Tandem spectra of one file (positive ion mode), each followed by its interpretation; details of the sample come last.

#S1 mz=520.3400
67.055: 4 (C5H7+) / 69.070: 5 (C5H9+) / 81.070: 10 (C6H9+) / 83.086: 6 (C6H11+) / 86.097: 16 (C5H12N+) / 93.070: 5 (C7H9+) / 95.086: 10 (C7H11+) / 97.065: 4 (C6H9O+) / 97.101: 6 (C7H13+) / 99.081: 4 (C6H11O+) / 104.107: 82 (C5H14NO+) / 107.086: 7 (C8H11+) / 109.101: 8 (C8H13+) / 111.081: 5 (C7H11O+) / 121.101: 5 / 125.000: 6 (C2H6O4P+) / 125.096: 9 / 184.074: 100 (C5H15NO4P+) / 213.112: 5 (C11H17O4+) / 227.127: 5 (C12H19O4+) / 502.331: 5 (C26H49NO6P+) / 520.343: 15 (C26H51NO7P+ precursor)
Best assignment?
[M+H]+ of LPC 18:2, C26H50NO7P (rule-based lipid annotation). RT 303 s.

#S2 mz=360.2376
60.045: 38 (C2H6NO+) / 71.086: 12 (C5H11+) / 81.070: 11 (C6H9+) / 88.039: 12 (C3H6NO2+) / 93.070: 9 (C7H9+) / 95.086: 21 (C7H11+) / 99.080: 15 (C6H11O+) / 106.050: 100 (C3H8NO3+) / 107.086: 12 (C8H11+) / 109.101: 27 (C8H13+) / 121.101: 10 / 125.096: 25 / 133.101: 14 (C10H13+) / 135.117: 12 (C10H15+) / 151.112: 16 (C10H15O+) / 155.107: 18 (C9H15O2+) / 163.112: 17 (C11H15O+) / 173.118: 18 (C9H17O3+) / 189.112: 12 (C9H17O4+) / 209.154: 12 (C13H21O2+) / 227.128: 36 (C12H19O4+) / 325.201: 22 (C18H29O5+)
Identity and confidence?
Ion formula C18H34NO6+; adduct and structure open. RT 299 s.

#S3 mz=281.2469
55.055: 37 (C4H7+) / 57.070: 47 (C4H9+) / 67.055: 29 (C5H7+) / 69.070: 100 (C5H9+) / 71.086: 32 (C5H11+) / 81.070: 67 (C6H9+) / 83.086: 90 (C6H11+) / 93.070: 22 (C7H9+) / 95.086: 71 (C7H11+) / 97.101: 82 (C7H13+) / 107.086: 25 (C8H11+) / 109.101: 45 (C8H13+) / 111.117: 35 (C8H15+) / 119.086: 26 (C9H11+) / 121.101: 23 / 123.117: 23 (C9H15+) / 133.101: 33 (C10H13+) / 135.117: 18 (C10H15+) / 147.117: 32 (C11H15+) / 161.133: 27 / 245.226: 27 (C18H29+) / 263.237: 18 (C18H31O+)
Which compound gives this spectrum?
Ion formula C18H33O2+; adduct and structure open. RT 300 s.

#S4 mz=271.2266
55.055: 24 (C4H7+) / 57.070: 28 (C4H9+) / 67.055: 29 (C5H7+) / 69.070: 77 (C5H9+) / 81.070: 64 (C6H9+) / 83.086: 67 (C6H11+) / 93.070: 23 (C7H9+) / 95.086: 74 (C7H11+) / 97.101: 65 (C7H13+) / 107.086: 25 (C8H11+) / 109.101: 41 (C8H13+) / 111.117: 30 (C8H15+) / 119.086: 37 (C9H11+) / 121.101: 36 / 123.117: 24 (C9H15+) / 133.101: 54 (C10H13+) / 135.117: 34 (C10H15+) / 147.117: 40 (C11H15+) / 151.112: 20 / 161.133: 34 / 217.195: 100 (C16H25+) / 235.206: 53 (C16H27O+)
Annotation?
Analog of 16-hydroxypalmitic acid (O=C(O)CCCCCCCCCCCCCCCO); mass difference -2.0157, -H2. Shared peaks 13, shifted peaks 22. Likely C16H30O3, observed as [M+H]+. Likely change: two fewer hydrogens (one more ring or double bond). Treat the relationship as a lead only. RT 301 s.

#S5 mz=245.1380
55.055: 21 (C4H7+) / 57.034: 16 (C3H5O+) / 67.055: 13 (C5H7+) / 69.034: 6 (C4H5O+) / 69.070: 5 (C5H9+) / 79.054: 9 (C6H7+) / 81.070: 10 (C6H9+) / 83.086: 27 (C6H11+) / 93.070: 7 (C7H9+) / 97.101: 88 (C7H13+) / 107.086: 22 (C8H11+) / 109.101: 6 (C8H13+) / 117.070: 3 / 125.096: 100 / 126.100: 3 / 135.080: 10 (C9H11O+) / 143.107: 6 (C8H15O2+) / 153.091: 8 (C9H13O2+) / 171.102: 15 (C9H15O3+) / 189.112: 81 (C9H17O4+) / 227.127: 9 (C12H19O4+) / 245.138: 60 (C12H21O5+ precursor)
What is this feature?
Ion formula C12H21O5+; adduct and structure open. RT 299 s.

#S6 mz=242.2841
55.055: 2 (C4H7+) / 57.070: 35 (C4H9+) / 59.050: 2 / 67.055: 2 / 69.070: 3 (C5H9+) / 71.086: 31 (C5H11+) / 81.070: 3 / 83.086: 2 (C6H11+) / 85.101: 18 (C6H13+) / 93.070: 1 / 95.086: 4 / 97.101: 2 (C7H13+) / 99.080: 3 / 107.086: 2 / 109.101: 3 / 121.101: 1 / 123.080: 2 / 123.117: 2 / 125.096: 2 / 135.117: 1 / 223.169: 1 / 242.284: 100 (C16H36N+ precursor)
Which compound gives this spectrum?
Ion formula C16H36N+; adduct and structure open. RT 299 s.

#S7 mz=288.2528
57.070: 16 (C4H9+) / 67.055: 18 (C5H7+) / 69.070: 48 (C5H9+) / 81.070: 43 (C6H9+) / 83.086: 47 (C6H11+) / 93.070: 16 (C7H9+) / 95.086: 49 (C7H11+) / 97.101: 50 (C7H13+) / 107.086: 20 (C8H11+) / 109.101: 38 (C8H13+) / 111.117: 30 / 119.086: 27 (C9H11+) / 121.101: 28 / 123.117: 18 (C9H15+) / 133.101: 36 (C10H13+) / 135.117: 25 (C10H15+) / 137.096: 19 (C9H13O+) / 147.117: 31 (C11H15+) / 151.112: 16 (C10H15O+) / 161.133: 23 / 217.195: 100 (C16H25+) / 235.206: 95 (C16H27O+)
What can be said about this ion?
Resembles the [M+NH4]+ spectrum of Nephrosteranic acid (CCCCCCCCCCCC1OC(=O)C(C)C1C(=O)O, m/z 316.2482); the precursor differs by -CO. 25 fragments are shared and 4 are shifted. Ion C16H34NO3+, neutral C16H30O3. The link is tentative. RT 302 s.

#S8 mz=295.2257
57.070: 47 (C4H9+) / 67.055: 62 (C5H7+) / 69.070: 48 (C5H9+) / 71.086: 58 (C5H11+) / 79.054: 37 (C6H7+) / 81.070: 85 (C6H9+) / 83.086: 41 (C6H11+) / 91.054: 65 (C7H7+) / 93.070: 71 (C7H9+) / 95.086: 77 (C7H11+) / 99.081: 46 (C6H11O+) / 107.086: 67 (C8H11+) / 109.101: 60 (C8H13+) / 119.086: 53 (C9H11+) / 121.101: 45 / 125.096: 42 / 133.101: 52 (C10H13+) / 135.117: 36 (C10H15+) / 151.112: 45 (C10H15O+) / 277.180: 34 / 277.216: 100 (C18H29O2+) / 295.226: 63 (C18H31O3+ precursor)
Best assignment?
Ion formula C18H31O3+; adduct and structure open. RT 296 s.

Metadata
Sample origin: Homo sapiens
Acquired on: Q Exactive
Clinical group: healthy
Extract: ethanol-water (9:1)
Material: nasal cavity
Method: C18 positive ESI, Q Exactive
Dataset: Amerindians UrbanizationGradient
MassIVE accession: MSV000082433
